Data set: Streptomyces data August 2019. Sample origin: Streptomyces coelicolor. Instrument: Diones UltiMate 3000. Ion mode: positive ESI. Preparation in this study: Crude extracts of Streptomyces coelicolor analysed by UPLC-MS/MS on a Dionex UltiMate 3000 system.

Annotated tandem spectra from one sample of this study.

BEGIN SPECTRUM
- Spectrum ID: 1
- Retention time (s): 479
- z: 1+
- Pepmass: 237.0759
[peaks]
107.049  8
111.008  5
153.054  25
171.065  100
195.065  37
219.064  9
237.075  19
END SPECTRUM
Composition C12H13O5+; not identified further.
Annotated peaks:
  237.075 precursor
  219.064 C12H11O4+ (loss of H2O)
  195.065 C10H11O4+ (loss of C2H2O)
  171.065 C8H11O4+ (loss of C4H2O)
  153.054 C8H9O3+ (loss of C4H4O2)
  111.008 C5H3O3+
  107.049 C7H7O+

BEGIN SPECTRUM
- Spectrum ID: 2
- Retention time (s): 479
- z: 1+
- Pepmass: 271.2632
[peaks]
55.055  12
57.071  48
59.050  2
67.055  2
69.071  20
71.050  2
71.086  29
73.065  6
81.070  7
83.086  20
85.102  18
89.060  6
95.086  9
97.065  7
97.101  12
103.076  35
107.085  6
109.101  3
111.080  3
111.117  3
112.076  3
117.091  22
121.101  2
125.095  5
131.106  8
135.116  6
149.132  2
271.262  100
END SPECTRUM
Likely formula C17H34O2 ([M+H]+, ion C17H35O2+). Likely class: Fatty Acyls.
Annotated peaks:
  271.262 precursor
  149.132 C11H17+
  135.116 C10H15+
  131.106 C7H15O2+
  125.095 C8H13O+
  121.101 C9H13+
  117.091 C6H13O2+
  111.117 C8H15+
  111.080 C7H11O+
  109.101 C8H13+
  107.085 C8H11+
  103.076 C5H11O2+
  97.101 C7H13+
  97.065 C6H9O+
  95.086 C7H11+
  85.102 C6H13+
  83.086 C6H11+
  81.070 C6H9+
  73.065 C4H9O+
  71.086 C5H11+
  71.050 C4H7O+
  69.071 C5H9+
  67.055 C5H7+
  59.050 C3H7O+
  57.071 C4H9+
  55.055 C4H7+
Possible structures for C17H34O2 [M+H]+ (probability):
  Methyl hexadecanoate, CCCCCCCCCCCCCCCC(=O)OC 0.38
  something else 0.62

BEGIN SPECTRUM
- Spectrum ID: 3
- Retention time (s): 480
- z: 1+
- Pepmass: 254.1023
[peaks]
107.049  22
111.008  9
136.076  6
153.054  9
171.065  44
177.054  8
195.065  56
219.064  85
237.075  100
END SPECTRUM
Composition C12H16NO5+; not identified further.
Annotated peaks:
  237.075 C12H13O5+ (loss of NH3)
  219.064 C12H11O4+ (loss of H2O + NH3)
  195.065 C10H11O4+ (loss of C2H5NO)
  177.054 C10H9O3+ (loss of C2H7NO2)
  171.065 C8H11O4+ (loss of C4H5NO)
  153.054 C8H9O3+
  136.076 C8H10NO+
  111.008 C5H3O3+
  107.049 C7H7O+
